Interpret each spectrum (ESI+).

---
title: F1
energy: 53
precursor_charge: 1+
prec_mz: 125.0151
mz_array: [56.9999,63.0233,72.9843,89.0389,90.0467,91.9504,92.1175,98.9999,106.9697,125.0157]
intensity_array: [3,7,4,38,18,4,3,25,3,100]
assignment: [null,"C5H3+ (C2H3Cl lost)","C3H2Cl+ (C4H4 lost)","C7H5+ (HCl lost)","C7H6+•",null,null,"C5H4Cl+ (C2H2 lost)",null,"C7H6Cl+ precursor"]
Assignment: Ion formula C7H6Cl+; adduct and structure open. Retention 2.9 min.

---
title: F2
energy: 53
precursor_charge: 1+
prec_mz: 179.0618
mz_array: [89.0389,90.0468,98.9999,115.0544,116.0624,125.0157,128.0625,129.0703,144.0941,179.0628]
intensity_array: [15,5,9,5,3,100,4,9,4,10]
assignment: ["C7H5+ (C4H7Cl lost)",null,"C5H4Cl+ (C6H8 lost)","C9H7+ (C2H5Cl lost)",null,"C7H6Cl+ (C4H6 lost)",null,"C10H9+ (CH3Cl lost)",null,"C11H12Cl+ precursor"]
Assignment: Ion formula C11H12Cl+; adduct and structure open. Likely class: Benzene and substituted derivatives. Retention 2.9 min.

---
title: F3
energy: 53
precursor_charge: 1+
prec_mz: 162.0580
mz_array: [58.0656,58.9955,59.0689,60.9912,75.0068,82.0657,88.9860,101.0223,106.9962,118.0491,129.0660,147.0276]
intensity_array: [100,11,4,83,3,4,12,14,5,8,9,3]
assignment: ["C3H8N+ (C3H4O2S lost)","C2H3S+ (C4H9NO2 lost)",null,null,null,"C5H8N+ (CH4O2S lost)",null,null,null,null,null,null]
Assignment: Ion C6H12NO2S+, likely [M+H]+ of C6H11NO2S; structure open. Likely class: Carboxylic acids and derivatives. Retention 2.9 min.
Chance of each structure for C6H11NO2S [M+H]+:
CC1(C)NC(C(=O)O)CS1, p=0.33
2-ethyl-1,3-thiazolidine-4-carboxylic acid, CCC1NC(C(=O)O)CS1, p=0.13
something else, p=0.54

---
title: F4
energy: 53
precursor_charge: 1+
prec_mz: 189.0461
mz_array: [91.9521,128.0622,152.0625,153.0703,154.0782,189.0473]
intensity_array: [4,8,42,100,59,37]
assignment: [null,null,null,"C12H9+ (HCl lost)","C12H10+•","C12H10Cl+ precursor"]
Assignment: Ion formula C12H10Cl+; adduct and structure open. Retention 3.0 min.
Chance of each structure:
1-(8-chloronaphthalen-1-yl)ethanol, CC(O)c1cccc2cccc(Cl)c12 as [M+H-H2O]+, p=0.14
Clc1ccc(-c2ccccc2)cc1 as [M+H]+, p=0.05
something else, p=0.81

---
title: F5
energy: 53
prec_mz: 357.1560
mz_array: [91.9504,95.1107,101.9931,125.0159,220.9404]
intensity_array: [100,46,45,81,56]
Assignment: No confident match or formula. Retention 3.0 min.

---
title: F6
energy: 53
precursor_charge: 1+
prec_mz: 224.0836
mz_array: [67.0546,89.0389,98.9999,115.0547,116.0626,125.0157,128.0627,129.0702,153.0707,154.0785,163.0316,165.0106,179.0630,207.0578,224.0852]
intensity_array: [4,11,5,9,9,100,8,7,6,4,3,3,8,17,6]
assignment: ["C5H7+ (C7H8ClNO lost)",null,null,"C9H7+ (C3H8ClNO lost)",null,"C7H6Cl+ (C5H9NO lost)",null,"C10H9+ (C2H6ClNO lost)",null,null,"C10H8Cl+ (C2H7NO lost)","C9H6ClO+ (C3H9N lost)","C11H12Cl+ (CH3NO lost)","C12H12ClO+ (NH3 lost)","C12H15ClNO+ precursor"]
Assignment: [M+H]+ of C12H14ClNO. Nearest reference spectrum Norketamine, C1CCC(N)(c2ccccc2Cl)C(=O)C1; the fit is partial, so an isomer is as likely. (Benzenoids / Benzene and substituted derivatives). Retention 3.1 min.

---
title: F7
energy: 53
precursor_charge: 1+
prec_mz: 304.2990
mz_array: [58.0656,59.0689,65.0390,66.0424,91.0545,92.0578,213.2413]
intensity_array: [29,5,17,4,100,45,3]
assignment: ["C3H8N+",null,"C5H5+",null,"C7H7+",null,null]
Assignment: [M]+ of C21H38N: Benzododecinium, CCCCCCCCCCCC[N+](C)(C)Cc1ccccc1, or an isomer much like it. Retention 3.1 min.
Chance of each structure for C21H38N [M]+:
Benzododecinium, CCCCCCCCCCCC[N+](C)(C)Cc1ccccc1, p=0.99
something else, p=0.01

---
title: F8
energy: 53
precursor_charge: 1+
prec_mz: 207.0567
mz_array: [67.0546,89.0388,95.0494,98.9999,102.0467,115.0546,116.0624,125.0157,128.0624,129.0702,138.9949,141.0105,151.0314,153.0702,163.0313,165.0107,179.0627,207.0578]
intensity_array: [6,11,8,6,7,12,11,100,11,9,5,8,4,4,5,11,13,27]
assignment: ["C5H7+ (C7H5ClO lost)","C7H5+ (C5H7ClO lost)","C6H7O+ (C6H5Cl lost)","C5H4Cl+ (C7H8O lost)",null,"C9H7+ (C3H5ClO lost)","C9H8+•","C7H6Cl+ (C5H6O lost)","C10H8+•","C10H9+ (C2H3ClO lost)","C7H4ClO+ (C5H8 lost)","C7H6ClO+ (C5H6 lost)","C9H8Cl+ (C3H4O lost)","C12H9+ (H3ClO lost)","C10H8Cl+ (C2H4O lost)","C9H6ClO+ (C3H6 lost)","C11H12Cl+ (CO lost)","C12H12ClO+ precursor"]
Assignment: Ion formula C12H12ClO+; adduct and structure open. Retention 3.2 min.
Chance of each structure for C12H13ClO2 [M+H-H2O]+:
2-(2-chlorophenyl)-2-hydroxycyclohexan-1-one, O=C1CCCCC1(O)c1ccccc1Cl, p=0.15
something else, p=0.85

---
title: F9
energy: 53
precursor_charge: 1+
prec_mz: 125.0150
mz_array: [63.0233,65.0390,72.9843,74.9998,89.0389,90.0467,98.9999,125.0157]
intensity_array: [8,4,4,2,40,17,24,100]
assignment: ["C5H3+ (C2H3Cl lost)","C5H5+ (C2HCl lost)","C3H2Cl+ (C4H4 lost)","C3H4Cl+ (C4H2 lost)","C7H5+ (HCl lost)","C7H6+•","C5H4Cl+ (C2H2 lost)","C7H6Cl+ precursor"]
Assignment: Ion formula C7H6Cl+; adduct and structure open. Retention 3.2 min.

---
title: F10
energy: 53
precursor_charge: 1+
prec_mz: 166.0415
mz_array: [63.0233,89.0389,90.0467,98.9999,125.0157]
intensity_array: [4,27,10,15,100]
assignment: [null,"C7H5+ (C2H4ClN lost)","C7H6+•","C5H4Cl+ (C4H5N lost)","C7H6Cl+ (C2H3N lost)"]
Assignment: Ion formula C9H9ClN+; adduct and structure open. Likely class: Benzene and substituted derivatives. Retention 3.2 min.

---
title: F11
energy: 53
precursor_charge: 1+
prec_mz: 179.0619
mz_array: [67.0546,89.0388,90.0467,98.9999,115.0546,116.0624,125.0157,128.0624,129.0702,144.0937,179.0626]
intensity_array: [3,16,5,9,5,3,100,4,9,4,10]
assignment: [null,"C7H5+ (C4H7Cl lost)",null,"C5H4Cl+ (C6H8 lost)","C9H7+ (C2H5Cl lost)",null,"C7H6Cl+ (C4H6 lost)",null,"C10H9+ (CH3Cl lost)",null,"C11H12Cl+ precursor"]
Assignment: Ion formula C11H12Cl+; adduct and structure open. Likely class: Benzene and substituted derivatives. Retention 3.2 min.

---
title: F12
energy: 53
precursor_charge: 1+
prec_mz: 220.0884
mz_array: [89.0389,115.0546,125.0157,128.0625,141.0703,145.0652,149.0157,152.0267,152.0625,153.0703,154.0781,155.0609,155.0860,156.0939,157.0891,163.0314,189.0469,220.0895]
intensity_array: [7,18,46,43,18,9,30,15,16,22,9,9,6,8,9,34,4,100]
assignment: ["C7H5+ (C6H10ClN lost)","C9H7+ (C4H8ClN lost)","C7H6Cl+ (C6H9N lost)","C10H8+•","C11H9+ (C2H6ClN lost)",null,"C9H6Cl+ (C4H9N lost)","C8H7ClN+ (C5H8 lost)",null,null,"C12H10+•",null,"C12H11+ (CH4ClN lost)","C12H12+•","C11H11N+•","C10H8Cl+ (C3H7N lost)","C12H10Cl+ (CH5N lost)","C13H15ClN+ precursor"]
Assignment: Ion formula C13H15ClN+; adduct and structure open. Likely class: Benzene and substituted derivatives. Retention 3.2 min.

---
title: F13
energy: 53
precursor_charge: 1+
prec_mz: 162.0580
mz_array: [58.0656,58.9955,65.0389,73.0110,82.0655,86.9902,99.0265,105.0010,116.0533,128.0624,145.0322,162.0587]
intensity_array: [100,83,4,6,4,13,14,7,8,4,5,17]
assignment: ["C3H8N+ (C3H4O2S lost)","C2H3S+ (C4H9NO2 lost)","C5H5+ (CH7NO2S lost)","C3H5S+ (C3H7NO2 lost)",null,"C3H3OS+ (C3H9NO lost)","C5H7S+ (CH5NO2 lost)","C3H5O2S+ (C3H7N lost)","C5H10NS+ (CH2O2 lost)",null,"C6H9O2S+ (NH3 lost)","C6H12NO2S+ precursor"]
Assignment: Ion C6H12NO2S+, likely [M+H]+ of C6H11NO2S; structure open. Likely class: Carboxylic acids and derivatives. Retention 3.2 min.
Chance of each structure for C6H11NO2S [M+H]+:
CC1(C)NC(C(=O)O)CS1, p=0.29
2-ethyl-1,3-thiazolidine-4-carboxylic acid, CCC1NC(C(=O)O)CS1, p=0.24
6-methylthiomorpholine-3-carboxylic acid, CC1CNC(C(=O)O)CS1, p=0.04
something else, p=0.43

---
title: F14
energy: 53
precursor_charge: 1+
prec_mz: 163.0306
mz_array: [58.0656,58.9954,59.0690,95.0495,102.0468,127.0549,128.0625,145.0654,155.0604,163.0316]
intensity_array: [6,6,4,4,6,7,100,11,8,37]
assignment: [null,null,null,null,null,"C10H7+ (HCl lost)","C10H8+•",null,null,"C10H8Cl+ precursor"]
Assignment: Ion C10H8Cl+, likely [M+H]+ of C10H7Cl; structure open. Retention 3.3 min.
Chance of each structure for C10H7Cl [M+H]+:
1-Chloronaphthalene, Clc1cccc2ccccc12, p=0.30
2-Chloronaphthalene, Clc1ccc2ccccc2c1, p=0.10
something else, p=0.60

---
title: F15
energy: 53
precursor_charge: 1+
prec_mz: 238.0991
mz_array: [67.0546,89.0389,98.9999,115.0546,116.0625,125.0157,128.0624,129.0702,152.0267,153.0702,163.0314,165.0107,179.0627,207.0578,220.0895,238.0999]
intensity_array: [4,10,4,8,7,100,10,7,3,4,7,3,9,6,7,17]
assignment: ["C5H7+ (C8H10ClNO lost)","C7H5+ (C6H12ClNO lost)","C5H4Cl+ (C8H13NO lost)","C9H7+ (C4H10ClNO lost)",null,"C7H6Cl+ chlorobenzyl","C10H8+•","C10H9+ (C3H8ClNO lost)","C8H7ClN+ (C5H10O lost)",null,"C10H8Cl+ (C3H9NO lost)","C9H6ClO+ (C4H11N lost)",null,null,null,"C13H17ClNO+ precursor"]
Assignment: [M+H]+, C13H16ClNO, CNC1(c2ccccc2Cl)CCCCC1=O, Ketamine [level 2]. Retention 3.4 min.

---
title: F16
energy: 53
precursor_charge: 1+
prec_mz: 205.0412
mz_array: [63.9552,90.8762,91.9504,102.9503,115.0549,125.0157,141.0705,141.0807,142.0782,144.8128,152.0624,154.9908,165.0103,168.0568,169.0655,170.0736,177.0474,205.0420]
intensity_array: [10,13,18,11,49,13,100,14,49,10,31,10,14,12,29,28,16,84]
assignment: [null,null,null,null,"C9H7+ (C3H3ClO lost)","C7H6Cl+ (C5H4O lost)","C11H9+ (CHClO lost)",null,"C11H10+•",null,"C12H8+•",null,"C9H6ClO+ (C3H4 lost)",null,"C12H9O+ (HCl lost)","C12H10O+•","C11H10Cl+ (CO lost)","C12H10ClO+ precursor"]
Assignment: Ion formula C12H10ClO+; adduct and structure open. Retention 3.4 min.

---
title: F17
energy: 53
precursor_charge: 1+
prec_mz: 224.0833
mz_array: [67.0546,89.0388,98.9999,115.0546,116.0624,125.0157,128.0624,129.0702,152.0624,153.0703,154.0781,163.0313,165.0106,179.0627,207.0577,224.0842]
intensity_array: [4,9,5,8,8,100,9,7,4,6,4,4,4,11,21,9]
assignment: ["C5H7+ (C7H8ClNO lost)",null,null,"C9H7+ (C3H8ClNO lost)",null,"C7H6Cl+ (C5H9NO lost)",null,"C10H9+ (C2H6ClNO lost)",null,null,null,"C10H8Cl+ (C2H7NO lost)","C9H6ClO+ (C3H9N lost)","C11H12Cl+ (CH3NO lost)","C12H12ClO+ (NH3 lost)","C12H15ClNO+ precursor"]
Assignment: C12H14ClNO, [M+H]+: Norketamine or an isomer (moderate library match). NC1(c2ccccc2Cl)CCCCC1=O. Retention 3.5 min.

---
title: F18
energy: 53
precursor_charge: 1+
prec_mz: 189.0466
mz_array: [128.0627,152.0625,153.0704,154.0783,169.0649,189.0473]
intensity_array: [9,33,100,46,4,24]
assignment: [null,null,"C12H9+ (HCl lost)","C12H10+•",null,"C12H10Cl+ precursor"]
Assignment: Ion formula C12H10Cl+; adduct and structure open. Retention 3.5 min.
Chance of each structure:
1-(8-chloronaphthalen-1-yl)ethanol, CC(O)c1cccc2cccc(Cl)c12 as [M+H-H2O]+, p=0.14
Clc1ccc(-c2ccccc2)cc1 as [M+H]+, p=0.05
something else, p=0.81

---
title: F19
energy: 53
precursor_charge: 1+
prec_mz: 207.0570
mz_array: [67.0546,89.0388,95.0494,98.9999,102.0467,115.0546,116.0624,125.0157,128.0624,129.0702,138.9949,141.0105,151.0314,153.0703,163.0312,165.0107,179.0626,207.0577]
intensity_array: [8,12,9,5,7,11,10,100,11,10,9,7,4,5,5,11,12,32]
assignment: ["C5H7+ (C7H5ClO lost)","C7H5+ (C5H7ClO lost)","C6H7O+ (C6H5Cl lost)","C5H4Cl+ (C7H8O lost)",null,"C9H7+ (C3H5ClO lost)",null,"C7H6Cl+ (C5H6O lost)","C10H8+•","C10H9+ (C2H3ClO lost)","C7H4ClO+ (C5H8 lost)","C7H6ClO+ (C5H6 lost)","C9H8Cl+ (C3H4O lost)","C12H9+ (H3ClO lost)","C10H8Cl+ (C2H4O lost)","C9H6ClO+ (C3H6 lost)","C11H12Cl+ (CO lost)","C12H12ClO+ precursor"]
Assignment: Ion formula C12H12ClO+; adduct and structure open. Retention 3.6 min.
Chance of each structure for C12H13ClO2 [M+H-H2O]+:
2-(2-chlorophenyl)-2-hydroxycyclohexan-1-one, O=C1CCCCC1(O)c1ccccc1Cl, p=0.15
something else, p=0.85

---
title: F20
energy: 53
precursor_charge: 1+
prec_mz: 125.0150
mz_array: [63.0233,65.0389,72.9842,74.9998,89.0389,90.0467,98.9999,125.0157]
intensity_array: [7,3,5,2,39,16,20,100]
assignment: ["C5H3+ (C2H3Cl lost)","C5H5+ (C2HCl lost)","C3H2Cl+ (C4H4 lost)","C3H4Cl+ (C4H2 lost)","C7H5+ (HCl lost)","C7H6+•","C5H4Cl+ (C2H2 lost)","C7H6Cl+ precursor"]
Assignment: Ion formula C7H6Cl+; adduct and structure open. Retention 3.6 min.

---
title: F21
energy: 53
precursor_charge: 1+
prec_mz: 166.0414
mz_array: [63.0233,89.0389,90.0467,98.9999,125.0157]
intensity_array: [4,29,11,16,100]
assignment: [null,"C7H5+ (C2H4ClN lost)","C7H6+•","C5H4Cl+ (C4H5N lost)","C7H6Cl+ (C2H3N lost)"]
Assignment: Ion formula C9H9ClN+; adduct and structure open. Likely class: Benzene and substituted derivatives. Retention 3.6 min.

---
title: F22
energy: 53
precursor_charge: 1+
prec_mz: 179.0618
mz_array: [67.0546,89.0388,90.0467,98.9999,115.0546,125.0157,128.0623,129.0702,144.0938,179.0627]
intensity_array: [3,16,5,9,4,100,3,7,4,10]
assignment: [null,"C7H5+ (C4H7Cl lost)",null,"C5H4Cl+ (C6H8 lost)","C9H7+ (C2H5Cl lost)","C7H6Cl+ (C4H6 lost)",null,"C10H9+ (CH3Cl lost)",null,"C11H12Cl+ precursor"]
Assignment: Ion formula C11H12Cl+; adduct and structure open. Retention 3.6 min.

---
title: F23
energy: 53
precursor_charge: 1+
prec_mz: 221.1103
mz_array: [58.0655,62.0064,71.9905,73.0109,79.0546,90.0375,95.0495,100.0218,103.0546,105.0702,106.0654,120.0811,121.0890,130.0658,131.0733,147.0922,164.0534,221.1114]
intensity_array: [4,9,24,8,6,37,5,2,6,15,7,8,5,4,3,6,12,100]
assignment: ["C3H8N+ (C9H9NS lost)","CH4NS+ (C11H13N lost)","C2H2NS+ (C10H15N lost)","C3H5S+ (C9H12N2 lost)",null,"C3H8NS+ (C9H9N lost)",null,"C4H6NS+ from *C1=NCCCS1","C8H7+ (C4H10N2S lost)","C8H9+ from *c1c(C)cccc1C","C7H8N+ (C5H9NS lost)","C8H10N+ from *Nc1c(C)cccc1C","C8H11N+•","C9H8N+ (C3H9NS lost)",null,"C9H11N2+ (C3H6S lost)","C9H10NS+ (C3H7N lost)","C12H17N2S+ precursor"]
Assignment: Neutral formula C12H16N2S ([M+H]+); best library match Xylazine, SMILES Cc1cccc(C)c1NC1=NCCCS1. Belongs to Benzenoids / Benzene and substituted derivatives. Retention 3.7 min.

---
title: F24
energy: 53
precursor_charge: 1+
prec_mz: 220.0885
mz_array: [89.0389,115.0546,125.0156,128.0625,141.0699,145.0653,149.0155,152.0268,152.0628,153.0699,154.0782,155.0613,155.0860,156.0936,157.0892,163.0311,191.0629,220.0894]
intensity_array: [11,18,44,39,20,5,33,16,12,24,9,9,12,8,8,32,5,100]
assignment: ["C7H5+ (C6H10ClN lost)","C9H7+ (C4H8ClN lost)","C7H6Cl+ (C6H9N lost)","C10H8+•","C11H9+ (C2H6ClN lost)",null,"C9H6Cl+ (C4H9N lost)","C8H7ClN+ (C5H8 lost)",null,null,"C12H10+•",null,"C12H11+ (CH4ClN lost)","C12H12+•","C11H11N+•","C10H8Cl+ (C3H7N lost)","C12H12Cl+ (CH3N lost)","C13H15ClN+ precursor"]
Assignment: Ion formula C13H15ClN+; adduct and structure open. Likely class: Benzene and substituted derivatives. Retention 3.7 min.

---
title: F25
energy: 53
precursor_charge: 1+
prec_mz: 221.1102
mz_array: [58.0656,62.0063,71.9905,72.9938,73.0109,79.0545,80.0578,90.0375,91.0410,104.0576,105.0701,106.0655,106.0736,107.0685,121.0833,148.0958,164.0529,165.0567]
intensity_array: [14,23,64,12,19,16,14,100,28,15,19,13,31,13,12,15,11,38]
assignment: ["C3H8N+ (C9H9NS lost)","CH4NS+ (C11H13N lost)","C2H2NS+ (C10H15N lost)",null,"C3H5S+ (C9H12N2 lost)","C6H7+ (C6H10N2S lost)",null,"C3H8NS+ (C9H9N lost)",null,null,"C8H9+ from *c1c(C)cccc1C","C7H8N+ (C5H9NS lost)",null,null,null,null,"C9H10NS+ (C3H7N lost)",null]
Assignment: [M+H]+ of C12H16N2S: Xylazine, Cc1cccc(C)c1NC1=NCCCS1. Likely class: Benzene and substituted derivatives. Retention 3.7 min.
Chance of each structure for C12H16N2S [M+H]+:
Xylazine, Cc1cccc(C)c1NC1=NCCCS1, p=0.93
something else, p=0.07

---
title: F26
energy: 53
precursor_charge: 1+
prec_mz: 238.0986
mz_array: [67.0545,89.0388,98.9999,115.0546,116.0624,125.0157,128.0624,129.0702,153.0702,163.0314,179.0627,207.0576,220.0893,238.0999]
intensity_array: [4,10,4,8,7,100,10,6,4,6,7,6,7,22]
assignment: ["C5H7+ (C8H10ClNO lost)","C7H5+ (C6H12ClNO lost)","C5H4Cl+ (C8H13NO lost)","C9H7+ (C4H10ClNO lost)",null,"C7H6Cl+ chlorobenzyl","C10H8+•","C10H9+ (C3H8ClNO lost)",null,"C10H8Cl+ (C3H9NO lost)",null,null,null,"C13H17ClNO+ precursor"]
Assignment: Ketamine, C13H16ClNO, [M+H]+, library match (level 2). SMILES c1cccc(Cl)c1C1(NC)CCCCC1=O. (Benzenoids > Benzene and substituted derivatives). Retention 3.8 min.

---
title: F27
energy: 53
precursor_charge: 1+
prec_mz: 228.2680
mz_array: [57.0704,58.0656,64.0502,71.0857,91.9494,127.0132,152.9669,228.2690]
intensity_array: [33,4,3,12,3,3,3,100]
assignment: ["C4H9+ (C11H25N lost)","C3H8N+ (C12H26 lost)",null,"C5H11+ (C10H23N lost)",null,null,null,"C15H34N+ precursor"]
Assignment: Ion formula C15H34N+; adduct and structure open. Retention 3.8 min.

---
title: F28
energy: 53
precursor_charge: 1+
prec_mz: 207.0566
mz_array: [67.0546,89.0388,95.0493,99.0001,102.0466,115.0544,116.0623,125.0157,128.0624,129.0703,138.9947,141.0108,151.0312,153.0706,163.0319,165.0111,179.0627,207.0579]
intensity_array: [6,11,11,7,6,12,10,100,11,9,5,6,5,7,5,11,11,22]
assignment: ["C5H7+ (C7H5ClO lost)","C7H5+ (C5H7ClO lost)","C6H7O+ (C6H5Cl lost)","C5H4Cl+ (C7H8O lost)",null,"C9H7+ (C3H5ClO lost)",null,"C7H6Cl+ (C5H6O lost)","C10H8+•","C10H9+ (C2H3ClO lost)","C7H4ClO+ (C5H8 lost)","C7H6ClO+ (C5H6 lost)","C9H8Cl+ (C3H4O lost)","C12H9+ (H3ClO lost)","C10H8Cl+ (C2H4O lost)","C9H6ClO+ (C3H6 lost)","C11H12Cl+ (CO lost)","C12H12ClO+ precursor"]
Assignment: Ion formula C12H12ClO+; adduct and structure open. Retention 3.9 min.
Chance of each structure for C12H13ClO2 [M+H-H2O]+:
2-(2-chlorophenyl)-2-hydroxycyclohexan-1-one, O=C1CCCCC1(O)c1ccccc1Cl, p=0.15
something else, p=0.85

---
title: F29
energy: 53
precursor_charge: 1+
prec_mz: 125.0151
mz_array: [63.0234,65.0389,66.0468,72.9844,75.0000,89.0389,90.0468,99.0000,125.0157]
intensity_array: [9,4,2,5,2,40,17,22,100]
assignment: ["C5H3+ (C2H3Cl lost)","C5H5+ (C2HCl lost)",null,"C3H2Cl+ (C4H4 lost)","C3H4Cl+ (C4H2 lost)","C7H5+ (HCl lost)","C7H6+•","C5H4Cl+ (C2H2 lost)","C7H6Cl+ precursor"]
Assignment: Ion formula C7H6Cl+; adduct and structure open. Retention 4.0 min.

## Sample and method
Species: Rattus norvegicus
Instrument: Thermo Q Exactive Orbitrap
Material: serum
Time: 3 weeks treatment
Treatment: vehicle (saline)
Health: control (group housed)
Run details: chromatography: HILIC; SeQuant ZIC-HILIC (150 x 2.1mm,5um); group: Control
Dataset: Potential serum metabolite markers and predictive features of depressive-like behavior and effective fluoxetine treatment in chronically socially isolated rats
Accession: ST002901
